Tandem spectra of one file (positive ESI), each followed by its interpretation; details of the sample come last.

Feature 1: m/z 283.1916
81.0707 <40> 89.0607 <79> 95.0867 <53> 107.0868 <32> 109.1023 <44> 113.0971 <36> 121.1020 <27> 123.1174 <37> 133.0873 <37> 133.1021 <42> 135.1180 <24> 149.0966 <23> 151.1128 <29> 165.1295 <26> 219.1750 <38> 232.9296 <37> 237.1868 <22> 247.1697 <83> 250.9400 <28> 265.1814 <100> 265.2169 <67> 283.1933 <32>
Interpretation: The ion is C16H27O4+. Elutes at 0.7 min. Energy setting: 25.
Peaks: 283.1933 precursor; 265.1814 C16H25O3+ loss of H2O; 237.1868 C15H25O2+ loss of CH2O2; 165.1295 C11H17O+ loss of C5H10O3; 151.1128 C10H15O+ loss of C6H12O3; 149.0966 C10H13O+ loss of C6H14O3; 135.1180 C10H15+ loss of C6H12O4; 133.1021 C10H13+ loss of C6H14O4; 123.1174 C9H15+ loss of C7H12O4; 121.1020 C9H13+ loss of C7H14O4; 113.0971 C7H13O+ loss of C9H14O3; 109.1023 C8H13+ loss of C8H14O4; 107.0868 C8H11+ loss of C8H16O4; 95.0867 C7H11+ loss of C9H16O4; 81.0707 C6H9+

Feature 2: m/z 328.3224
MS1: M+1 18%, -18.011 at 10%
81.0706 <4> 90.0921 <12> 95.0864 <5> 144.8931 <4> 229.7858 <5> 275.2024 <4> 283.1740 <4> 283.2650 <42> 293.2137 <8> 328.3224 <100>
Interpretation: The ion is C20H42NO2+. Elutes at 0.7 min. Energy setting: 25.
Possible structures for C20H41NO2 [M+H]+ (probability): 2-(dimethylamino)ethyl hexadecanoate, CCCCCCCCCCCCCCCC(=O)OCCN(C)C: 0.25; 1-(dimethylamino)ethyl hexadecanoate, CCCCCCCCCCCCCCCC(=O)OC(C)N(C)C: 0.07; N-ethyl-N-(2-hydroxyethyl)hexadecanamide, CCCCCCCCCCCCCCCC(=O)N(CC)CCO: 0.06; not listed: 0.62
Peaks: 328.3224 precursor; 283.2650 C18H35O2+ loss of C2H7N; 95.0864 C7H11+; 90.0921 C4H12NO+; 81.0706 C6H9+

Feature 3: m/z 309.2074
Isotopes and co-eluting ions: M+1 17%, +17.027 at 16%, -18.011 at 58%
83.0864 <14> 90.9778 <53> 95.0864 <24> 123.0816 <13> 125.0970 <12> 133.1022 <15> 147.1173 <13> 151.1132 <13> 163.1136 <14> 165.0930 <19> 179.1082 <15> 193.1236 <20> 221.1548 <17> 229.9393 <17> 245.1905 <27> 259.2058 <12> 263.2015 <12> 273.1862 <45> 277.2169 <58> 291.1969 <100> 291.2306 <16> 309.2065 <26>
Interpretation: The ion is C18H29O4+. Elutes at 0.7 min. Energy setting: 25.
Peaks: 309.2065 precursor; 291.1969 C18H27O3+ loss of H2O; 221.1548 C14H21O2+ loss of C4H8O2; 193.1236 C12H17O2+ loss of C6H12O2; 179.1082 C11H15O2+ loss of C7H14O2; 165.0930 C10H13O2+ loss of C8H16O2; 163.1136 C11H15O+ loss of C7H14O3; 151.1132 C10H15O+ loss of C8H14O3; 147.1173 C11H15+ loss of C7H14O4; 133.1022 C10H13+ loss of C8H16O4; 125.0970 C8H13O+ loss of C10H16O3; 123.0816 C8H11O+ loss of C10H18O3; 95.0864 C7H11+; 83.0864 C6H11+

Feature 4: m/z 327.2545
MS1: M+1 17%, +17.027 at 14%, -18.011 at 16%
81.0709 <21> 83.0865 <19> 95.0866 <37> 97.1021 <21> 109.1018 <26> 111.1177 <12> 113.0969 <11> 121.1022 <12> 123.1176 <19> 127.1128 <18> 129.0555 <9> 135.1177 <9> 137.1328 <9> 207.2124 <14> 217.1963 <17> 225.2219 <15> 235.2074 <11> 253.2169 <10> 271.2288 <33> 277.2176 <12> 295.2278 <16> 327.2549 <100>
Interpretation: The ion is C19H35O4+. Elutes at 0.8 min. Energy setting: 25.
Peaks: 327.2549 precursor; 277.2176 C18H29O2+ loss of CH6O2; 271.2288 C16H31O3+ loss of C3H4O; 235.2074 C16H27O+ loss of C3H8O3; 217.1963 C16H25+ loss of C3H10O4; 207.2124 C15H27+ loss of C4H8O4; 137.1328 C10H17+ loss of C9H18O4; 135.1177 C10H15+ loss of C9H20O4; 129.0555 C6H9O3+ loss of C13H26O; 127.1128 C8H15O+; 123.1176 C9H15+; 121.1022 C9H13+; 113.0969 C7H13O+; 111.1177 C8H15+; 109.1018 C8H13+; 97.1021 C7H13+; 95.0866 C7H11+; 83.0865 C6H11+; 81.0709 C6H9+

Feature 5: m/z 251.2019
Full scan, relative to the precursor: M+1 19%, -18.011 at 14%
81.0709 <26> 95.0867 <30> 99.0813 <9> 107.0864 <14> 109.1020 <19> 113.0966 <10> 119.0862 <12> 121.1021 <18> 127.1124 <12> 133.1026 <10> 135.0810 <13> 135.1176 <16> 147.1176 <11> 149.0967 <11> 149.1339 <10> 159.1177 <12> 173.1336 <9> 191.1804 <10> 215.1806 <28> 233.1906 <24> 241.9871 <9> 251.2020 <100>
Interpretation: The ion is C16H27O2+. Elutes at 0.8 min. Energy setting: 25.
Peaks: 251.2020 precursor; 215.1806 C16H23+ loss of 2 H2O; 191.1804 C14H23+ loss of C2H4O2; 173.1336 C13H17+ loss of C3H10O2; 149.1339 C11H17+ loss of C5H10O2; 149.0967 C10H13O+ loss of C6H14O; 147.1176 C11H15+ loss of C5H12O2; 135.1176 C10H15+ loss of C6H12O2; 135.0810 C9H11O+ loss of C7H16O; 133.1026 C10H13+ loss of C6H14O2; 127.1124 C8H15O+ loss of C8H12O; 121.1021 C9H13+ loss of C7H14O2; 119.0862 C9H11+ loss of C7H16O2; 113.0966 C7H13O+ loss of C9H14O; 109.1020 C8H13+ loss of C8H14O2; 107.0864 C8H11+ loss of C8H16O2; 99.0813 C6H11O+ loss of C10H16O; 95.0867 C7H11+ loss of C9H16O2; 81.0709 C6H9+ loss of C10H18O2

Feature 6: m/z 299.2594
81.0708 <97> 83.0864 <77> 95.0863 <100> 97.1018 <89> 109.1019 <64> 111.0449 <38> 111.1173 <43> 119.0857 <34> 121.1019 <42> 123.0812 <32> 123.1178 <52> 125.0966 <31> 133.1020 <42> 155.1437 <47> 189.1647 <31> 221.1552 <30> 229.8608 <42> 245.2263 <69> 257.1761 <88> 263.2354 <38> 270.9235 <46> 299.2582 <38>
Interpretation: The ion is C18H35O3+. Elutes at 0.8 min. Energy setting: 25.
Possible structures for C18H34O3 [M+H]+ (probability): FA 18:1+1O, CCCCCCCCC1OC1CCCCCCCC(=O)O: 0.12; not listed: 0.88
Peaks: 299.2582 precursor; 155.1437 C10H19O+ loss of C8H16O2; 133.1020 C10H13+ loss of C8H22O3; 125.0966 C8H13O+ loss of C10H22O2; 123.1178 C9H15+ loss of C9H20O3; 123.0812 C8H11O+ loss of C10H24O2; 121.1019 C9H13+ loss of C9H22O3; 119.0857 C9H11+ loss of C9H24O3; 111.1173 C8H15+ loss of C10H20O3; 111.0449 C6H7O2+ loss of C12H28O; 109.1019 C8H13+ loss of C10H22O3; 97.1018 C7H13+; 95.0863 C7H11+; 83.0864 C6H11+; 81.0708 C6H9+

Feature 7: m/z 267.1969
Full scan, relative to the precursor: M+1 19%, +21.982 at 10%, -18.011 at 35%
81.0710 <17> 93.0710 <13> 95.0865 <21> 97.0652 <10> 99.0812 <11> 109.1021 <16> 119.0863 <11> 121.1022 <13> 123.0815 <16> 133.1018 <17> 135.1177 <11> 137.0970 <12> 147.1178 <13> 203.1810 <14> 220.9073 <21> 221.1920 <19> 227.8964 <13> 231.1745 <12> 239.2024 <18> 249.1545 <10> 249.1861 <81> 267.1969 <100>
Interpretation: The ion is C16H27O3+. Elutes at 0.8 min. Energy setting: 25.
Peaks: 267.1969 precursor; 249.1861 C16H25O2+ loss of H2O; 239.2024 C15H27O2+ loss of CO; 221.1920 C15H25O+ loss of CH2O2; 203.1810 C15H23+ loss of CH2O2 + H2O; 147.1178 C11H15+ loss of C5H12O3; 137.0970 C9H13O+ loss of C7H14O2; 135.1177 C10H15+ loss of C6H12O3; 133.1018 C10H13+ loss of C6H14O3; 123.0815 C8H11O+ loss of C8H16O2; 121.1022 C9H13+ loss of C7H14O3; 119.0863 C9H11+ loss of C7H16O3; 109.1021 C8H13+ loss of C8H14O3; 99.0812 C6H11O+ loss of C10H16O2; 97.0652 C6H9O+ loss of C10H18O2; 95.0865 C7H11+ loss of C9H16O3; 93.0710 C7H9+ loss of C9H18O3; 81.0710 C6H9+ loss of C10H18O3

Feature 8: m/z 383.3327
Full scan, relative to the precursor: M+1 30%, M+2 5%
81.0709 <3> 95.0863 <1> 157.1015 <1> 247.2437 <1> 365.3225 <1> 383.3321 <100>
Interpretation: The ion is C27H43O+. Likely class: Steroids and steroid derivatives. Elutes at 0.8 min. Energy setting: 25.
Peaks: 383.3321 precursor; 365.3225 C27H41+ loss of H2O; 247.2437 C18H31+ loss of C9H12O; 95.0863 C7H11+; 81.0709 C6H9+

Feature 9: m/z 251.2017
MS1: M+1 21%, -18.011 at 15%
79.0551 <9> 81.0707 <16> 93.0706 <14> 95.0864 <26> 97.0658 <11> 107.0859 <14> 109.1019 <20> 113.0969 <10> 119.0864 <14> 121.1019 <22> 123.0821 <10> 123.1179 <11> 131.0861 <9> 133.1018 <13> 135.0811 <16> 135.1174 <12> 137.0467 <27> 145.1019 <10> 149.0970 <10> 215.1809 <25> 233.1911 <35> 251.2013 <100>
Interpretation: The ion is C16H27O2+. Elutes at 0.9 min. Energy setting: 25.
Peaks: 251.2013 precursor; 233.1911 C16H25O+ loss of H2O; 215.1809 C16H23+ loss of 2 H2O; 149.0970 C10H13O+ loss of C6H14O; 135.1174 C10H15+ loss of C6H12O2; 135.0811 C9H11O+ loss of C7H16O; 133.1018 C10H13+ loss of C6H14O2; 131.0861 C10H11+ loss of C6H16O2; 123.1179 C9H15+ loss of C7H12O2; 123.0821 C8H11O+ loss of C8H16O; 121.1019 C9H13+ loss of C7H14O2; 119.0864 C9H11+ loss of C7H16O2; 113.0969 C7H13O+ loss of C9H14O; 109.1019 C8H13+ loss of C8H14O2; 107.0859 C8H11+ loss of C8H16O2; 97.0658 C6H9O+ loss of C10H18O; 95.0864 C7H11+ loss of C9H16O2; 93.0706 C7H9+ loss of C9H18O2; 81.0707 C6H9+ loss of C10H18O2; 79.0551 C6H7+ loss of C10H20O2

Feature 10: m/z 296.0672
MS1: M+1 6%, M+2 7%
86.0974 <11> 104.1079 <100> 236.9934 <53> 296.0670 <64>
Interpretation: Best structure, with high confidence: Glycero-3-phosphocholine, C[N+](C)(C)CCOP(=O)([O-])OCC(O)CO (C8H20NO6P, [M+K]+). Likely class: Glycerophospholipids. Elutes at 0.9 min. Energy setting: 25.
Possible structures for C8H20NO6P [M+K]+ (probability): Glycero-3-phosphocholine, C[N+](C)(C)CCOP(=O)([O-])OCC(O)CO: 0.95; not listed: 0.05
Peaks: 296.0670 precursor; 104.1079 C5H14NO+ choline; 86.0974 C5H12N+

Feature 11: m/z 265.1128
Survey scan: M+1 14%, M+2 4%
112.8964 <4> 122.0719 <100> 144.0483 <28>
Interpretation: The ion is C12H17N4OS+. Likely class: Diazines. Elutes at 1.1 min. Energy setting: 25.
Peaks: 144.0483 C6H10NOS+ loss of C6H7N3; 122.0719 C6H8N3+ loss of C6H9NOS

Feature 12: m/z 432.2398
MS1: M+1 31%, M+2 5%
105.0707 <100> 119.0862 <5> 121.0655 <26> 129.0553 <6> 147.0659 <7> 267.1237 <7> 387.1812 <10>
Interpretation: C24H34NO6+; most likely C24H30O6 as [M+NH4]+. No structure assigned. Elutes at 1.1 min. Energy setting: 25.
Peaks: 147.0659 C6H11O4+; 129.0553 C6H9O3+; 121.0655 C8H9O+; 119.0862 C9H11+; 105.0707 C8H9+

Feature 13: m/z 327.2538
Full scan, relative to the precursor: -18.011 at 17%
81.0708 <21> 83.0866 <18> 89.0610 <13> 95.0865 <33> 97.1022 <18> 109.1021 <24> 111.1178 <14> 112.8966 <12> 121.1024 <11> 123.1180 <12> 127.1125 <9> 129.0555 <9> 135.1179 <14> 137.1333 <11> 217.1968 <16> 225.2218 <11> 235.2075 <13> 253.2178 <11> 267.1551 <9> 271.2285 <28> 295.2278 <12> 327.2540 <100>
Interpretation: The ion is C19H35O4+. Elutes at 1.1 min. Energy setting: 25.
Peaks: 327.2540 precursor; 271.2285 C16H31O3+ loss of C3H4O; 253.2178 C16H29O2+ loss of C3H6O2; 235.2075 C16H27O+ loss of C3H8O3; 217.1968 C16H25+ loss of C3H10O4; 137.1333 C10H17+ loss of C9H18O4; 135.1179 C10H15+ loss of C9H20O4; 129.0555 C6H9O3+ loss of C13H26O; 127.1125 C8H15O+; 123.1180 C9H15+; 121.1024 C9H13+; 111.1178 C8H15+; 109.1021 C8H13+; 97.1022 C7H13+; 95.0865 C7H11+; 83.0866 C6H11+; 81.0708 C6H9+

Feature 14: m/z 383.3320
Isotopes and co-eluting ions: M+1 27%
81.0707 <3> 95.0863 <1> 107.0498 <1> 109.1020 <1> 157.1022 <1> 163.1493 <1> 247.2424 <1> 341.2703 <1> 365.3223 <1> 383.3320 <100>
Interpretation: The ion is C27H43O+. Likely class: Steroids and steroid derivatives. Elutes at 1.1 min. Energy setting: 25.
Peaks: 383.3320 precursor; 365.3223 C27H41+ loss of H2O; 163.1493 C12H19+; 157.1022 C12H13+; 109.1020 C8H13+; 107.0498 C7H7O+; 95.0863 C7H11+; 81.0707 C6H9+

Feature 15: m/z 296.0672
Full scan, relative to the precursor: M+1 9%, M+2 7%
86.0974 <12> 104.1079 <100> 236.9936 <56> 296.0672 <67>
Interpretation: Best structure, with high confidence: Glycero-3-phosphocholine, C[N+](C)(C)CCOP(=O)([O-])OCC(O)CO (C8H20NO6P, [M+K]+). Likely class: Glycerophospholipids. Elutes at 1.2 min. Energy setting: 25.
Possible structures for C8H20NO6P [M+K]+ (probability): Glycero-3-phosphocholine, C[N+](C)(C)CCOP(=O)([O-])OCC(O)CO: 0.95; not listed: 0.05
Peaks: 296.0672 precursor; 236.9936 C5H11KO6P+ (piece *CCOP(=O)([O-])OCC(O)CO); 104.1079 C5H14NO+ choline; 86.0974 C5H12N+

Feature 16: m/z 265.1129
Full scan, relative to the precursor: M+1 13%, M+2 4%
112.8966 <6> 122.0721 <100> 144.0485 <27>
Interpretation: The ion is C12H17N4OS+. Likely class: Diazines. Elutes at 1.2 min. Energy setting: 25.
Peaks: 144.0485 C6H10NOS+ loss of C6H7N3; 122.0721 C6H8N3+ loss of C6H9NOS

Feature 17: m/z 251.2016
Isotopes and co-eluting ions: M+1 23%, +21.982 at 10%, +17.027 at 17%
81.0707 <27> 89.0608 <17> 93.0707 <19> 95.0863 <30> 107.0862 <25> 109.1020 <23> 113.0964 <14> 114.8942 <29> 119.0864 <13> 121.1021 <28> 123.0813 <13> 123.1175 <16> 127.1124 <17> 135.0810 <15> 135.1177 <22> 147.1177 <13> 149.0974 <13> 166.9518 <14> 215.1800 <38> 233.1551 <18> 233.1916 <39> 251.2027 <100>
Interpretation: The ion is C16H27O2+. Elutes at 1.2 min. Energy setting: 25.
Peaks: 251.2027 precursor; 233.1916 C16H25O+ loss of H2O; 149.0974 C10H13O+ loss of C6H14O; 147.1177 C11H15+ loss of C5H12O2; 135.1177 C10H15+ loss of C6H12O2; 135.0810 C9H11O+ loss of C7H16O; 127.1124 C8H15O+ loss of C8H12O; 123.1175 C9H15+ loss of C7H12O2; 123.0813 C8H11O+ loss of C8H16O; 121.1021 C9H13+ loss of C7H14O2; 119.0864 C9H11+ loss of C7H16O2; 113.0964 C7H13O+ loss of C9H14O; 109.1020 C8H13+ loss of C8H14O2; 107.0862 C8H11+ loss of C8H16O2; 95.0863 C7H11+ loss of C9H16O2; 93.0707 C7H9+ loss of C9H18O2; 81.0707 C6H9+ loss of C10H18O2

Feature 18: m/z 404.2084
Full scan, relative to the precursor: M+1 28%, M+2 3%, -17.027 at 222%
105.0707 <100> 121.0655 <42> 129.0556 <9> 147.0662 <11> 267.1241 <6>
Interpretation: C22H30NO6+; most likely C22H26O6 as [M+NH4]+. No structure assigned. Elutes at 1.2 min. Energy setting: 25.
Possible structures for C22H26O6 [M+NH4]+ (probability): Cc1ccc(C2OC3COC(c4ccc(C)cc4)OC3C(C(O)CO)O2)cc1: 0.47; Cc1ccc(C2OCC(C(O)C(O)C3COC(c4ccc(C)cc4)O3)O2)cc1: 0.09; Cc1ccccc1C1OC2COC(c3ccccc3C)OC2C(C(O)CO)O1: 0.04; Cc1ccc(C2OCC(C3OC(c4ccc(C)cc4)OC3C(O)CO)O2)cc1: 0.03; not listed: 0.37
Peaks: 267.1241 C14H19O5+ loss of C8H11NO; 147.0662 C6H11O4+; 129.0556 C6H9O3+; 121.0655 C8H9O+; 105.0707 C8H9+

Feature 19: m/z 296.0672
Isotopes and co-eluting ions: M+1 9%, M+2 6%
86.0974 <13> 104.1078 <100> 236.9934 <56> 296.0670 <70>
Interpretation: Best structure, with high confidence: Glycero-3-phosphocholine, C[N+](C)(C)CCOP(=O)([O-])OCC(O)CO (C8H20NO6P, [M+K]+). Likely class: Glycerophospholipids. Elutes at 1.3 min. Energy setting: 25.
Possible structures for C8H20NO6P [M+K]+ (probability): Glycero-3-phosphocholine, C[N+](C)(C)CCOP(=O)([O-])OCC(O)CO: 0.95; not listed: 0.05
Peaks: 296.0670 precursor; 104.1078 C5H14NO+ choline; 86.0974 C5H12N+

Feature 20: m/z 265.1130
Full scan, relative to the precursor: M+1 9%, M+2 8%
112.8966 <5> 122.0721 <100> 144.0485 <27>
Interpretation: The ion is C12H17N4OS+. Likely class: Diazines. Elutes at 1.3 min. Energy setting: 25.
Peaks: 144.0485 C6H10NOS+ loss of C6H7N3; 122.0721 C6H8N3+ loss of C6H9NOS

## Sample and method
Species: Mus musculus
Mass spectrometer: Thermo Q Exactive Plus Orbitrap
Run details: genotype: wild type; method: positive mode, reversed phase C18; time: 16 weeks; treatment: normal diet; material: liver; chromatography: Reversed phase; ACQUITY UPLC CSH C18 (100 x 2.1mm,1.7um)
Project: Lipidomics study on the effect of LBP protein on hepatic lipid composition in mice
